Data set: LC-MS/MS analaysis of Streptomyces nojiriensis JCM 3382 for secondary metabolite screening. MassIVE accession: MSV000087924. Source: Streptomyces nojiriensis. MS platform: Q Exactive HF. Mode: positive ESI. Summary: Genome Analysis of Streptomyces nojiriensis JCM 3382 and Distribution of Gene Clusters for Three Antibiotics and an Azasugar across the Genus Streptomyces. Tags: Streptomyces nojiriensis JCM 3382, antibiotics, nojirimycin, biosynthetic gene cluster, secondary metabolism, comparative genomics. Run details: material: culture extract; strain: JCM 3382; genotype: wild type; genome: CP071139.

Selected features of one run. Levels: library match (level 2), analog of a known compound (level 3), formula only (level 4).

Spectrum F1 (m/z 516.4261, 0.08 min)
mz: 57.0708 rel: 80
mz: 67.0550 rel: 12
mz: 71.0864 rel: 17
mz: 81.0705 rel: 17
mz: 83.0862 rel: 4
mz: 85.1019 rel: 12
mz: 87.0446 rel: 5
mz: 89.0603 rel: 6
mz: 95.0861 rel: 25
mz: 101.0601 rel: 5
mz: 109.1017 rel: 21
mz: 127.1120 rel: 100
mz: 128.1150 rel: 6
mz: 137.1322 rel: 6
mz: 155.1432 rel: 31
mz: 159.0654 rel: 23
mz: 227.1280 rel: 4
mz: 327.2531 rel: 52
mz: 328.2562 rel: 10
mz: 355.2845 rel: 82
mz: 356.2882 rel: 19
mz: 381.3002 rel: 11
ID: C29H58NO6+; most likely C29H54O6 as [M+NH4]+. No structure assigned. Class: Glycerolipids. (p = 0.96).
Fragment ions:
  57.0708 = C4H9+
  67.0550 = C5H7+
  71.0864 = C5H11+
  81.0705 = C6H9+
  83.0862 = C6H11+
  85.1019 = C6H13+
  87.0446 = C4H7O2+
  95.0861 = C7H11+
  101.0601 = C5H9O2+
  109.1017 = C8H13+
  127.1120 = C8H15O+
  137.1322 = C10H17+
  155.1432 = C10H19O+
  159.0654 = C7H11O4+
  327.2531 = C19H35O4+
  355.2845 = C21H39O4+

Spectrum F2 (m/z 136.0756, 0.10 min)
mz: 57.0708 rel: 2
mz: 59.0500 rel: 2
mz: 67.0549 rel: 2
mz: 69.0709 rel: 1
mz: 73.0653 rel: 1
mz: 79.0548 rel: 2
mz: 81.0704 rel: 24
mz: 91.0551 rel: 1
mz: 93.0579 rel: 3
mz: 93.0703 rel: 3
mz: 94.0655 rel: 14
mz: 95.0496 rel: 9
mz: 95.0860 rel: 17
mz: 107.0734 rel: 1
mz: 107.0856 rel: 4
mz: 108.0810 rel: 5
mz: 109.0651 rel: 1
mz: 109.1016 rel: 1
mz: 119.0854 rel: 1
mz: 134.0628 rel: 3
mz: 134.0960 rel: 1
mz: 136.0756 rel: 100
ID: Ion formula C8H10NO+; adduct and structure open. (p = 0.96).
Fragment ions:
  59.0500 = C3H7O+ (C5H3N lost)
  67.0549 = C5H7+ (C3H3NO lost)
  79.0548 = C6H7+ (C2H3NO lost)
  81.0704 = C6H9+ (C2HNO lost)
  91.0551 = C7H7+ (CH3NO lost)
  93.0579 = C6H7N+•
  93.0703 = C7H9+ (HNCO lost)
  94.0655 = C6H8N+ (C2H2O lost)
  95.0496 = C6H7O+ (C2H3N lost)
  108.0810 = C7H10N+ (CO lost)
  109.0651 = C7H9O+ (HCN lost)
  136.0756 = C8H10NO+ precursor

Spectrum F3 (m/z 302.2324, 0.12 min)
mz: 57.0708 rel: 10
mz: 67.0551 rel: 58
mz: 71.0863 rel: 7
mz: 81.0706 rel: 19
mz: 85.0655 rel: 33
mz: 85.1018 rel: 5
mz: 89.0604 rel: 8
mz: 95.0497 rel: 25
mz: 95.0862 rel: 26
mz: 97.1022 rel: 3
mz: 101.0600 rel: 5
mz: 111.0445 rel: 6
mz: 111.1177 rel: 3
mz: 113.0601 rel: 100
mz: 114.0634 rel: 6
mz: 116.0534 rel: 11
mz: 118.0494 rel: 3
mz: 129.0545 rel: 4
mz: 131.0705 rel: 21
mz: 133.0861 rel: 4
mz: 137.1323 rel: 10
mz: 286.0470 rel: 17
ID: C16H32NO4+; most likely C16H28O4 as [M+NH4]+. No structure assigned. (p = 0.99).
Fragment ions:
  57.0708 = C4H9+
  67.0551 = C5H7+
  71.0863 = C5H11+
  81.0706 = C6H9+
  85.0655 = C5H9O+
  85.1018 = C6H13+
  95.0497 = C6H7O+
  95.0862 = C7H11+
  101.0600 = C5H9O2+
  111.0445 = C6H7O2+
  113.0601 = C6H9O2+
  131.0705 = C6H11O3+
  137.1323 = C10H17+

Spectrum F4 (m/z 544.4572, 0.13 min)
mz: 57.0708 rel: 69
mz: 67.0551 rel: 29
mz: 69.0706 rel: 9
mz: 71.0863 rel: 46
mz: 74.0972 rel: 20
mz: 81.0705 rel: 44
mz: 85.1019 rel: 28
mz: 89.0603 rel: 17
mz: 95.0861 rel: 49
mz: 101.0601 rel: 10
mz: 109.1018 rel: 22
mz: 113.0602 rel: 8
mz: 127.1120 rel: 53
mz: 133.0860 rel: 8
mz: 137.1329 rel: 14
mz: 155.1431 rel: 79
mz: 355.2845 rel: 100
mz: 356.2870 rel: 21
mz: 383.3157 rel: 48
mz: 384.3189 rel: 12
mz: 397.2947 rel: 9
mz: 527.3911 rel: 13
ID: C31H62NO6+; most likely C31H58O6 as [M+NH4]+. No structure assigned. Class: Glycerolipids. (p = 0.97).
Fragment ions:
  57.0708 = C4H9+
  67.0551 = C5H7+
  69.0706 = C5H9+
  71.0863 = C5H11+
  81.0705 = C6H9+
  85.1019 = C6H13+
  95.0861 = C7H11+
  101.0601 = C5H9O2+
  109.1018 = C8H13+
  113.0602 = C6H9O2+
  127.1120 = C8H15O+
  137.1329 = C10H17+
  155.1431 = C10H19O+
  355.2845 = C21H39O4+
  383.3157 = C23H43O4+

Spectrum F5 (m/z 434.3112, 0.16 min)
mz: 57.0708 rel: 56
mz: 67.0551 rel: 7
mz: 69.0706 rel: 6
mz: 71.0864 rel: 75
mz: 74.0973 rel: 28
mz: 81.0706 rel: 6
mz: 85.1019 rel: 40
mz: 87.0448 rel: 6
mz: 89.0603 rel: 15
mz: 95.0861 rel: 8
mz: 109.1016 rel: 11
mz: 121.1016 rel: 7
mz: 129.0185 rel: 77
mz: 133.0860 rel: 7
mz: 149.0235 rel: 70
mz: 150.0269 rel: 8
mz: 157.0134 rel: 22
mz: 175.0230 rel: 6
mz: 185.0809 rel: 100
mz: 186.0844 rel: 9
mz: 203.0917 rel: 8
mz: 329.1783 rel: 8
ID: Ion formula C22H44NO7+; adduct and structure open. (p = 0.99).
Fragment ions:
  57.0708 = C4H9+
  67.0551 = C5H7+
  69.0706 = C5H9+
  71.0864 = C5H11+
  81.0706 = C6H9+
  85.1019 = C6H13+
  87.0448 = C4H7O2+
  89.0603 = C4H9O2+
  95.0861 = C7H11+
  109.1016 = C8H13+
  121.1016 = C9H13+
  129.0185 = C5H5O4+
  133.0860 = C6H13O3+
  149.0235 = C8H5O3+
  157.0134 = C6H5O5+
  185.0809 = C9H13O4+
  203.0917 = C9H15O5+

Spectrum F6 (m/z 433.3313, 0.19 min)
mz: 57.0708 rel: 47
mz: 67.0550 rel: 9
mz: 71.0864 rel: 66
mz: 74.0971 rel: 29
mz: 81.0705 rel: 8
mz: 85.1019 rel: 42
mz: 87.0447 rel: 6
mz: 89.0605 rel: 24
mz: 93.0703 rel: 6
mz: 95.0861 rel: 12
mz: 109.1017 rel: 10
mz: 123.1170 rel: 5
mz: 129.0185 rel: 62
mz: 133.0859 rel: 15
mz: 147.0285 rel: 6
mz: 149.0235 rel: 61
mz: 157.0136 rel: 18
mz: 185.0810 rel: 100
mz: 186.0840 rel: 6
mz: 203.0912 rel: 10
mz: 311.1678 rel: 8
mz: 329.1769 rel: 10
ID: Ion formula C27H45O4+; adduct and structure open. (p = 0.92).
Fragment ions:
  57.0708 = C4H9+
  67.0550 = C5H7+
  71.0864 = C5H11+
  81.0705 = C6H9+
  85.1019 = C6H13+
  87.0447 = C4H7O2+
  93.0703 = C7H9+
  95.0861 = C7H11+
  109.1017 = C8H13+
  123.1170 = C9H15+
  129.0185 = C5H5O4+
  149.0235 = C8H5O3+
  185.0810 = C9H13O4+

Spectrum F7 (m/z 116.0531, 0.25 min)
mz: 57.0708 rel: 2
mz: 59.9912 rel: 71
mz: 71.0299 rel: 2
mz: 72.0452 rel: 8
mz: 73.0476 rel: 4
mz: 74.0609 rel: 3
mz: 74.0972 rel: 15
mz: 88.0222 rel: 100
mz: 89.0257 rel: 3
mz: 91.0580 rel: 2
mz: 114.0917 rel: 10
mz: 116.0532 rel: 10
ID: Ion formula C5H10NS+; adduct and structure open. Possibly formed in the source. (p = 0.98).
Fragment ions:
  59.9912 = CH2NS+ (C4H8 lost)
  88.0222 = C3H6NS+ (C2H4 lost)
  116.0532 = C5H10NS+ precursor

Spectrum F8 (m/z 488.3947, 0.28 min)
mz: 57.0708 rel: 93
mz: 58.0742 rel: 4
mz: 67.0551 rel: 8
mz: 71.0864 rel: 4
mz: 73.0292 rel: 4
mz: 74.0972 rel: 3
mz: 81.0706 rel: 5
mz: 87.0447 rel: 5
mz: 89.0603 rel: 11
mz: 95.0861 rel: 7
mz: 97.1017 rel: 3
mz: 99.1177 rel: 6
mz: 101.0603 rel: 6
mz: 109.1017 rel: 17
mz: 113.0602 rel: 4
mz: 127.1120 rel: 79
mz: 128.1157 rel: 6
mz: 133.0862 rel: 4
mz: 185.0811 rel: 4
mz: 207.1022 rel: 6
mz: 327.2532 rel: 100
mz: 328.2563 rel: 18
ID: Ion formula probably C27H54NO6+.
Fragment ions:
  57.0708 = C4H9+
  67.0551 = C5H7+
  73.0292 = C3H5O2+
  81.0706 = C6H9+
  87.0447 = C4H7O2+
  95.0861 = C7H11+
  99.1177 = C7H15+
  101.0603 = C5H9O2+
  109.1017 = C8H13+
  127.1120 = C8H15O+
  185.0811 = C9H13O4+
  207.1022 = C12H15O3+
  327.2532 = C19H35O4+

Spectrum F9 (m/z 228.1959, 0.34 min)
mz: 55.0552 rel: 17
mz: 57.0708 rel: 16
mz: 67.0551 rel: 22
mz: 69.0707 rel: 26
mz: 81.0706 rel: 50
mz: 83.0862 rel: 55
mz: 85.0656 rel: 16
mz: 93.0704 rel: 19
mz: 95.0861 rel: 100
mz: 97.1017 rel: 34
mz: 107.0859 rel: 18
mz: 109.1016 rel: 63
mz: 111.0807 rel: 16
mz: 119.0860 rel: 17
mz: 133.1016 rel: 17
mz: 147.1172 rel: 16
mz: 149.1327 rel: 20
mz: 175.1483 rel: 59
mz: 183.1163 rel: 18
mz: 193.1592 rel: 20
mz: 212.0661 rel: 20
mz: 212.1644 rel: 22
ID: Ion formula C13H26NO2+; adduct and structure open. Class: Fatty Acyls. (p = 1.00).
Fragment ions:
  55.0552 = C4H7+
  57.0708 = C4H9+
  67.0551 = C5H7+
  69.0707 = C5H9+
  81.0706 = C6H9+
  83.0862 = C6H11+
  85.0656 = C5H9O+
  93.0704 = C7H9+
  95.0861 = C7H11+
  97.1017 = C7H13+
  107.0859 = C8H11+
  109.1016 = C8H13+
  111.0807 = C7H11O+
  119.0860 = C9H11+
  133.1016 = C10H13+ (C3H13NO2 lost)
  147.1172 = C11H15+ (C2H11NO2 lost)
  149.1327 = C11H17+ (C2H9NO2 lost)
  175.1483 = C13H19+ (2 H2O + NH3 lost)
  193.1592 = C13H21O+ (H2O + NH3 lost)
  212.1644 = C12H22NO2+ (CH4 lost)

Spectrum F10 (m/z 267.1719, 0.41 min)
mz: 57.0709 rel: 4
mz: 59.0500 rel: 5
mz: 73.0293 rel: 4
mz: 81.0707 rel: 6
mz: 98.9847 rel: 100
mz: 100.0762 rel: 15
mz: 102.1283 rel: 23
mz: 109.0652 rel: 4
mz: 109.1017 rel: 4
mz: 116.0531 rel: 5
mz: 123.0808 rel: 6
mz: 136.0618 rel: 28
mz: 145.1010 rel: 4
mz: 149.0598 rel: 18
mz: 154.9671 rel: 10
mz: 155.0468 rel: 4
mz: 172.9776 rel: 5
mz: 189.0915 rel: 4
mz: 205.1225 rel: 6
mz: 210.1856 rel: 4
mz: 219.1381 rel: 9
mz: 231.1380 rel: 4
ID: C12H28O4P+; most likely C12H27O4P as [M+H]+. No structure assigned. Class: Organic phosphoric acids and derivatives. (p = 0.92).
Fragment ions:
  59.0500 = C3H7O+
  81.0707 = C6H9+
  98.9847 = H4O4P+
  109.0652 = C7H9O+
  123.0808 = C8H11O+
  145.1010 = C11H13+
  155.0468 = C4H12O4P+
Ranked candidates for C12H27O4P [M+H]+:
  Tributyl phosphate, CCCCOP(=O)(OCCCC)OCCCC, p=0.26
  Triisobutyl phosphate, CC(C)COP(=O)(OCC(C)C)OCC(C)C, p=0.04
  not listed, p=0.70

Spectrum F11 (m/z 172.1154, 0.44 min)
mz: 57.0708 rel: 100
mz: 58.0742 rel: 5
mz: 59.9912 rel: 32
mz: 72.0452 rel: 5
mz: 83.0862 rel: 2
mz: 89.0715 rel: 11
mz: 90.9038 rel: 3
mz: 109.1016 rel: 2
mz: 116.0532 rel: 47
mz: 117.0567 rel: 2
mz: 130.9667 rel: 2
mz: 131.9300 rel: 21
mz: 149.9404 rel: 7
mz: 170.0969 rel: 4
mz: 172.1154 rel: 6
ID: C9H18NS+; most likely C9H17NS as [M+H]+. No structure assigned. (p = 0.99).
Fragment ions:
  57.0708 = C4H9+
  59.9912 = CH2NS+
  116.0532 = C5H10NS+ (C4H8 lost)
  172.1154 = C9H18NS+ precursor
Ranked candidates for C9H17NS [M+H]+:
  CC(C)CCCCCN=C=S (in silico), p=0.15
  1-isothiocyanato-2,4,4-trimethylpentane, CC(CN=C=S)CC(C)(C)C, p=0.09
  2-isothiocyanato-2,4,4-trimethylpentane, CC(C)(C)CC(C)(C)N=C=S, p=0.07
  not listed, p=0.69

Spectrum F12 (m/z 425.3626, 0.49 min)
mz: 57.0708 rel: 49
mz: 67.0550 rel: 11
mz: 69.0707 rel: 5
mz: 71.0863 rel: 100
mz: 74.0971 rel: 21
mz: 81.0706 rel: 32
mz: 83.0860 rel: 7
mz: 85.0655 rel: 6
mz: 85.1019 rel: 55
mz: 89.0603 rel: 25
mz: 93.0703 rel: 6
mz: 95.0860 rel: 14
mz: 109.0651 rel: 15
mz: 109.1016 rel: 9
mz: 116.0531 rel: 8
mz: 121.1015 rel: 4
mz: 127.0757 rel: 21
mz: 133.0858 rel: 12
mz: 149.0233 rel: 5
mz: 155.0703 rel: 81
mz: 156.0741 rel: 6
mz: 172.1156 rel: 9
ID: C26H49O4+; most likely C26H48O4 as [M+H]+. No structure assigned. (p = 0.92).
Fragment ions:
  57.0708 = C4H9+
  67.0550 = C5H7+
  69.0707 = C5H9+
  71.0863 = C5H11+
  81.0706 = C6H9+
  83.0860 = C6H11+
  85.0655 = C5H9O+
  85.1019 = C6H13+
  93.0703 = C7H9+
  95.0860 = C7H11+
  109.0651 = C7H9O+
  109.1016 = C8H13+
  121.1015 = C9H13+
  127.0757 = C7H11O2+
  155.0703 = C8H11O3+
Ranked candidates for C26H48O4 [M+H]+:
  DINCH, CC(C)CCCCCCOC(=O)C1CCCCC1C(=O)OCCCCCCC(C)C, p=0.20
  CC(C)CCCCCCCCCCCCCCCOC(=O)C1CCCCC1C(=O)O, p=0.10
  not listed, p=0.70

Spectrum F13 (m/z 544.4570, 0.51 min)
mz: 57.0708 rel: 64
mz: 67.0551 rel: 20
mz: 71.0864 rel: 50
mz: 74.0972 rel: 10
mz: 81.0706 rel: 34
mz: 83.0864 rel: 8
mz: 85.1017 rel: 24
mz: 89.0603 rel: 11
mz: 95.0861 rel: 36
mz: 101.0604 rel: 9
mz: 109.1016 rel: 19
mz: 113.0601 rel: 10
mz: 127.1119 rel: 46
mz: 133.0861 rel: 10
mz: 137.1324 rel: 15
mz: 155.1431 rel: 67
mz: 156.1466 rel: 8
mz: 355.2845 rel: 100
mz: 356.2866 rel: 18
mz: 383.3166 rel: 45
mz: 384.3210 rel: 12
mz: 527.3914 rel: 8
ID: C31H62NO6+; most likely C31H58O6 as [M+NH4]+. No structure assigned. Class: Glycerolipids. (p = 0.97).
Fragment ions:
  57.0708 = C4H9+
  67.0551 = C5H7+
  71.0864 = C5H11+
  81.0706 = C6H9+
  83.0864 = C6H11+
  85.1017 = C6H13+
  95.0861 = C7H11+
  101.0604 = C5H9O2+
  109.1016 = C8H13+
  113.0601 = C6H9O2+
  127.1119 = C8H15O+
  137.1324 = C10H17+
  155.1431 = C10H19O+
  355.2845 = C21H39O4+
  383.3166 = C23H43O4+

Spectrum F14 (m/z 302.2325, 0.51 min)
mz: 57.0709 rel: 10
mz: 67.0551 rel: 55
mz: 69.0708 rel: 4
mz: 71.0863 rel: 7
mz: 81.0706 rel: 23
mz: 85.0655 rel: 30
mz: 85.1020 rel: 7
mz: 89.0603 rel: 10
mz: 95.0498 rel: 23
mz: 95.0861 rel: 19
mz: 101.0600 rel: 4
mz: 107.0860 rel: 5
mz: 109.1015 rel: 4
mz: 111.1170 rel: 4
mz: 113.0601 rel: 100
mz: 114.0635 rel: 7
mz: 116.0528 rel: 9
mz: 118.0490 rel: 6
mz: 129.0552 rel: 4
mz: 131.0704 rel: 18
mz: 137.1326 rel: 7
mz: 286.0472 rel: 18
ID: C16H32NO4+; most likely C16H28O4 as [M+NH4]+. No structure assigned. (p = 0.98).
Fragment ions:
  57.0709 = C4H9+
  67.0551 = C5H7+
  69.0708 = C5H9+
  71.0863 = C5H11+
  81.0706 = C6H9+
  85.0655 = C5H9O+
  85.1020 = C6H13+
  95.0498 = C6H7O+
  95.0861 = C7H11+
  107.0860 = C8H11+
  109.1015 = C8H13+
  111.1170 = C8H15+
  113.0601 = C6H9O2+
  131.0704 = C6H11O3+
  137.1326 = C10H17+

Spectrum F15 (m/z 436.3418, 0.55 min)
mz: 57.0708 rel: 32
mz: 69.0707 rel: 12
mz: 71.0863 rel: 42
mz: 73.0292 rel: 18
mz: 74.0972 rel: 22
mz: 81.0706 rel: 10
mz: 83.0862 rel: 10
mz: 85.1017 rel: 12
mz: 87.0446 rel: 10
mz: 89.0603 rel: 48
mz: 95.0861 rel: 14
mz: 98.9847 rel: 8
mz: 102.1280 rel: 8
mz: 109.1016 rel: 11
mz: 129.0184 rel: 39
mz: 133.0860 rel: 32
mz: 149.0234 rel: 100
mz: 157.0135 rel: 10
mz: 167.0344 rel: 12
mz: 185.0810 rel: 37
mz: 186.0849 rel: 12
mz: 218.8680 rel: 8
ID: Ion formula C26H46NO4+; adduct and structure open. (p = 1.00).
Fragment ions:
  57.0708 = C4H9+
  69.0707 = C5H9+
  71.0863 = C5H11+
  73.0292 = C3H5O2+
  81.0706 = C6H9+
  83.0862 = C6H11+
  85.1017 = C6H13+
  87.0446 = C4H7O2+
  95.0861 = C7H11+
  109.1016 = C8H13+
  129.0184 = C5H5O4+
  149.0234 = C8H5O3+
  167.0344 = C8H7O4+
  185.0810 = C9H13O4+

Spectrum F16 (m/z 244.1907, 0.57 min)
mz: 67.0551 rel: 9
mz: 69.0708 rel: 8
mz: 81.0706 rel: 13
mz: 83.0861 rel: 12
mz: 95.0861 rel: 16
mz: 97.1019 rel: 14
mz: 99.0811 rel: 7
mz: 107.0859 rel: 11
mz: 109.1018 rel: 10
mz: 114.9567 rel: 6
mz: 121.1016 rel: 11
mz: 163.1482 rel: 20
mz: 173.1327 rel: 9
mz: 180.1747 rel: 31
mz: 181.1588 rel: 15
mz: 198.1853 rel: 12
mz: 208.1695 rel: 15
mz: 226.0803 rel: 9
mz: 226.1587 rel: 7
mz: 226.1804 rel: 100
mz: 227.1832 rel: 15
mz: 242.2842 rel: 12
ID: C13H26NO3+; most likely C13H25NO3 as [M+H]+. No structure assigned. Class: Fatty Acyls. (p = 0.94).
Fragment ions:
  67.0551 = C5H7+
  69.0708 = C5H9+
  81.0706 = C6H9+
  83.0861 = C6H11+
  95.0861 = C7H11+
  97.1019 = C7H13+
  99.0811 = C6H11O+
  107.0859 = C8H11+
  109.1018 = C8H13+
  121.1016 = C9H13+
  163.1482 = C12H19+ (CH7NO3 lost)
  173.1327 = C13H17+ (H9NO3 lost)
  180.1747 = C12H22N+ (CH2O2 + H2O lost)
  181.1588 = C12H21O+ (CH5NO2 lost)
  198.1853 = C12H24NO+ (CH2O2 lost)
  208.1695 = C13H22NO+ (2 H2O lost)
  226.1804 = C13H24NO2+ (H2O lost)
Ranked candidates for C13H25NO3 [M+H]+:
  13-amino-13-oxotridecanoic acid, NC(=O)CCCCCCCCCCCC(=O)O (in silico), p=0.21
  not listed, p=0.79

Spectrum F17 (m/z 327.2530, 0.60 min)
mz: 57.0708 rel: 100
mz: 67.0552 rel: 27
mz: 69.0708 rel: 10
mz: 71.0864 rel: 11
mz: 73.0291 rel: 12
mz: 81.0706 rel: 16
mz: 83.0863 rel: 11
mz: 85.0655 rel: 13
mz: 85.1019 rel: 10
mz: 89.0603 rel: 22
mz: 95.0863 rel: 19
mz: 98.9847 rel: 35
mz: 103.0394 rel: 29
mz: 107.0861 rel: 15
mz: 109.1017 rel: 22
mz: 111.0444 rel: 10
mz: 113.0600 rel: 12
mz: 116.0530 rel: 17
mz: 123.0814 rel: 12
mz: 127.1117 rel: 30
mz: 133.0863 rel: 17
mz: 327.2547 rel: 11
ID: Ion formula C19H35O4+; adduct and structure open. Possibly formed in the source. (p = 0.99).
Fragment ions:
  57.0708 = C4H9+
  67.0552 = C5H7+
  69.0708 = C5H9+
  71.0864 = C5H11+
  73.0291 = C3H5O2+
  81.0706 = C6H9+
  83.0863 = C6H11+
  85.0655 = C5H9O+
  85.1019 = C6H13+
  95.0863 = C7H11+
  103.0394 = C4H7O3+
  107.0861 = C8H11+
  109.1017 = C8H13+
  111.0444 = C6H7O2+
  113.0600 = C6H9O2+
  123.0814 = C8H11O+
  127.1117 = C8H15O+
  327.2547 = C19H35O4+ precursor

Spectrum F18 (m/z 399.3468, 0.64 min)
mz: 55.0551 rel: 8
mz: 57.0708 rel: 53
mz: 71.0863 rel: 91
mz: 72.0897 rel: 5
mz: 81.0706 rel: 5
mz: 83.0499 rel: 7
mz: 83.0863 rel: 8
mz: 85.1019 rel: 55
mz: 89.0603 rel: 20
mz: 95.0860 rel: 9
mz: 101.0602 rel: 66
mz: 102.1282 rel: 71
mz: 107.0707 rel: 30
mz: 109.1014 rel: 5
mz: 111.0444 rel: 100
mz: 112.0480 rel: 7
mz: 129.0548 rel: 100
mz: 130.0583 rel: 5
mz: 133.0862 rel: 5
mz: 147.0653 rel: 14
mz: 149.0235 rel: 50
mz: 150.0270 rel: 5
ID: C24H47O4+; most likely C24H46O4 as [M+H]+. No structure assigned. (p = 0.97).
Fragment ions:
  55.0551 = C4H7+
  57.0708 = C4H9+
  71.0863 = C5H11+
  81.0706 = C6H9+
  83.0499 = C5H7O+
  83.0863 = C6H11+
  85.1019 = C6H13+
  95.0860 = C7H11+
  101.0602 = C5H9O2+
  107.0707 = C4H11O3+
  109.1014 = C8H13+
  111.0444 = C6H7O2+
  129.0548 = C6H9O3+
  147.0653 = C6H11O4+
Ranked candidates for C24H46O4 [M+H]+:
  bis(7-methyloctyl) hexanedioate, CC(C)CCCCCCOC(=O)CCCCC(=O)OCCCCCCC(C)C, p=0.08
  1-O-[(3R)-3-ethylheptyl] 6-O-(3-propylhexyl) hexanedioate, CCCCC(CC)CCOC(=O)CCCCC(=O)OCCC(CCC)CCC, p=0.05
  not listed, p=0.87

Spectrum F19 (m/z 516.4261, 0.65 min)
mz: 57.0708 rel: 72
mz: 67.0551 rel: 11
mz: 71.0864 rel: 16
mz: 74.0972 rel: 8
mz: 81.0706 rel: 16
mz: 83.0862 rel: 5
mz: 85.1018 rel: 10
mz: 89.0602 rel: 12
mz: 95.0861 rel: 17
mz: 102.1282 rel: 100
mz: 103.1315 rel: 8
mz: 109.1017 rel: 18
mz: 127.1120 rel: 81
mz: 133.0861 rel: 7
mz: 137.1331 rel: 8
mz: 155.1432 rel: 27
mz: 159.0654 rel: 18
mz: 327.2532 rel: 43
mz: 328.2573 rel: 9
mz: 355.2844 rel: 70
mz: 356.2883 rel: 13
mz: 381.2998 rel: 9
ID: Ion formula C29H58NO6+; adduct and structure open. Class: Glycerolipids. (p = 1.00).
Fragment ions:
  57.0708 = C4H9+
  67.0551 = C5H7+
  71.0864 = C5H11+
  81.0706 = C6H9+
  83.0862 = C6H11+
  85.1018 = C6H13+
  95.0861 = C7H11+
  109.1017 = C8H13+
  127.1120 = C8H15O+
  137.1331 = C10H17+
  155.1432 = C10H19O+
  159.0654 = C7H11O4+
  327.2532 = C19H35O4+
  355.2844 = C21H39O4+

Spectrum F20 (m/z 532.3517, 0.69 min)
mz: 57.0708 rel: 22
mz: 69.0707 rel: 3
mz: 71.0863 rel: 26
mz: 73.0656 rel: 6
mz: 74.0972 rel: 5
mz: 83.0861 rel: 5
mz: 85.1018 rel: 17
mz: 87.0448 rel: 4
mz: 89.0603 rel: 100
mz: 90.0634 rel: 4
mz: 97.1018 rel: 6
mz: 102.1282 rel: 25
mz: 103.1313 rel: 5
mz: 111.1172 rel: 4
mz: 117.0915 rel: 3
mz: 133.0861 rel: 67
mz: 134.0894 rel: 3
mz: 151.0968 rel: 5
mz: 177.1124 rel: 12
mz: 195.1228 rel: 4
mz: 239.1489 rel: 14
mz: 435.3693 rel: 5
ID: Ion formula C24H54NO9S+; adduct and structure open. (p = 0.96).
Fragment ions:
  57.0708 = C4H9+
  71.0863 = C5H11+
  73.0656 = C4H9O+
  83.0861 = C6H11+
  85.1018 = C6H13+
  89.0603 = C4H9O2+
  97.1018 = C7H13+
  133.0861 = C6H13O3+
  151.0968 = C6H15O4+
  177.1124 = C8H17O4+
  195.1228 = C8H19O5+
  239.1489 = C10H23O6+
  435.3693 = C24H51O6+ (H3NO3S lost)

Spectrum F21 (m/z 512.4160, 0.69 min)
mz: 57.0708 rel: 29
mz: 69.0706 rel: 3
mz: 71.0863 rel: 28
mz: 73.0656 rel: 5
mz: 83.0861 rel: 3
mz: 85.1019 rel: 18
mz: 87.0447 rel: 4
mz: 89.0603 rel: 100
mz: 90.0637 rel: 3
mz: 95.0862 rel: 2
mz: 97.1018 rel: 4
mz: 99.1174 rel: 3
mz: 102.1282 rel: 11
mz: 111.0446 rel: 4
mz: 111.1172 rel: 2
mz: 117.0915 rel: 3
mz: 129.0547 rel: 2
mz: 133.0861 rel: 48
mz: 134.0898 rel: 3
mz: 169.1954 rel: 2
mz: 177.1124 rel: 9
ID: Ion formula C26H58NO8+; adduct and structure open. Class: Organooxygen compounds. (p = 1.00).
Fragment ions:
  57.0708 = C4H9+
  71.0863 = C5H11+
  73.0656 = C4H9O+
  85.1019 = C6H13+
  87.0447 = C4H7O2+
  89.0603 = C4H9O2+
  97.1018 = C7H13+
  133.0861 = C6H13O3+
  177.1124 = C8H17O4+

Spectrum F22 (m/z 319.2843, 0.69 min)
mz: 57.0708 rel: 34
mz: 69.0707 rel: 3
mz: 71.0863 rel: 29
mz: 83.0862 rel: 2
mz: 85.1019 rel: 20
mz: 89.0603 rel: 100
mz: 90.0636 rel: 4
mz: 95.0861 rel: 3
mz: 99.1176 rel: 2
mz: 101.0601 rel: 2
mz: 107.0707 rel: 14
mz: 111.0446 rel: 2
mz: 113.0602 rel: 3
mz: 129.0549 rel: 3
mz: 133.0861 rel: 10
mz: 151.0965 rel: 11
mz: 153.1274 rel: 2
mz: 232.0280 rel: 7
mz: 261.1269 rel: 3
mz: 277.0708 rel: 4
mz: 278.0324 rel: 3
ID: Putatively Triethylene Glycol Monododecyl Ether (C18H38O4, [M+H]+): CCCCCCCCCCCCOCCOCCOCCO Chain isomers are possible.
Fragment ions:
  57.0708 = C4H9+
  71.0863 = C5H11+
  85.1019 = C6H13+
  99.1176 = C7H15+
  107.0707 = C4H11O3+
  151.0965 = C6H15O4+

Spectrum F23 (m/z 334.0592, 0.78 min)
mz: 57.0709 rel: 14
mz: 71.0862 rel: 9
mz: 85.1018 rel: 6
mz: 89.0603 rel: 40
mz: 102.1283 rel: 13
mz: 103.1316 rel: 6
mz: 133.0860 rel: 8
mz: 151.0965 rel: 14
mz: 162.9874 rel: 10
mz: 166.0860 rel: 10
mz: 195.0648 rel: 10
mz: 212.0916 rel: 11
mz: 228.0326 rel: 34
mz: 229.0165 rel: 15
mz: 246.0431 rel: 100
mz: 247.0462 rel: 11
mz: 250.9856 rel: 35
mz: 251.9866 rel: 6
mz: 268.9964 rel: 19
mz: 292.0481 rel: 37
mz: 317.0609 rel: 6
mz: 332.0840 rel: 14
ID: C12H16NO8S+; most likely C12H15NO8S as [M+H]+. No structure assigned. Class: Carboxylic acids and derivatives. (p = 0.99).
Fragment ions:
  57.0709 = C4H9+
  71.0862 = C5H11+
  85.1018 = C6H13+
  89.0603 = C4H9O2+
  133.0860 = C6H13O3+
  162.9874 = C4H3O7+
  166.0860 = C9H12NO2+
  195.0648 = C10H11O4+
  212.0916 = C10H14NO4+
  228.0326 = C9H10NO4S+
  229.0165 = C9H9O5S+
  246.0431 = C9H12NO5S+ (C3H4O3 lost)
  250.9856 = C7H7O8S+ (C5H9N lost)

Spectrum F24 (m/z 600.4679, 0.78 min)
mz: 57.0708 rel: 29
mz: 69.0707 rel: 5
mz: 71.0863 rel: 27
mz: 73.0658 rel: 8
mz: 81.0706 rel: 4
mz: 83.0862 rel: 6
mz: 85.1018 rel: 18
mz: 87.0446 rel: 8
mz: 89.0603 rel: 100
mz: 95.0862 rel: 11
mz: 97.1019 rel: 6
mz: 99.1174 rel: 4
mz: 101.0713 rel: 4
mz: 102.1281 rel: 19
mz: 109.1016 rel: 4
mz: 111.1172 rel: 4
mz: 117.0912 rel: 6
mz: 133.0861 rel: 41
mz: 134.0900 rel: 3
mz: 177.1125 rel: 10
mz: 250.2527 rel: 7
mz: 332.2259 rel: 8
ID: Ion formula C30H66NO10+; adduct and structure open. Class: Organooxygen compounds. (p = 1.00).
Fragment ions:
  57.0708 = C4H9+
  69.0707 = C5H9+
  71.0863 = C5H11+
  73.0658 = C4H9O+
  81.0706 = C6H9+
  83.0862 = C6H11+
  85.1018 = C6H13+
  87.0446 = C4H7O2+
  89.0603 = C4H9O2+
  95.0862 = C7H11+
  97.1019 = C7H13+
  109.1016 = C8H13+
  117.0912 = C6H13O2+
  133.0861 = C6H13O3+
  177.1125 = C8H17O4+
  250.2527 = C17H32N+

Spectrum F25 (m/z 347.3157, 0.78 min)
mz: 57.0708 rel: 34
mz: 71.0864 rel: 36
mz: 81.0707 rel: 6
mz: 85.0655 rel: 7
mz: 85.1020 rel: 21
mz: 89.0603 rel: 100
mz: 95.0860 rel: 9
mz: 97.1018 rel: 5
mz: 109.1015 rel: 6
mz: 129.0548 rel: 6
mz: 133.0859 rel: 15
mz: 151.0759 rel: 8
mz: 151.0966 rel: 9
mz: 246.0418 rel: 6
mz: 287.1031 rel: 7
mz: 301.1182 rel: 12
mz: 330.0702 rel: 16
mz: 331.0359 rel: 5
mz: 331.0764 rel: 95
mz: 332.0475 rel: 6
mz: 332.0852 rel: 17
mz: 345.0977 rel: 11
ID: C20H43O4+; most likely C20H42O4 as [M+H]+. No structure assigned. Class: Organooxygen compounds. (p = 0.90).
Fragment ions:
  57.0708 = C4H9+
  71.0864 = C5H11+
  81.0707 = C6H9+
  85.0655 = C5H9O+
  85.1020 = C6H13+
  95.0860 = C7H11+
  97.1018 = C7H13+
  109.1015 = C8H13+
  151.0966 = C6H15O4+
Ranked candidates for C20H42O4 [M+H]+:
  2-[2-(2-tetradecoxyethoxy)ethoxy]ethanol, CCCCCCCCCCCCCCOCCOCCOCCO, p=0.38
  not listed, p=0.62
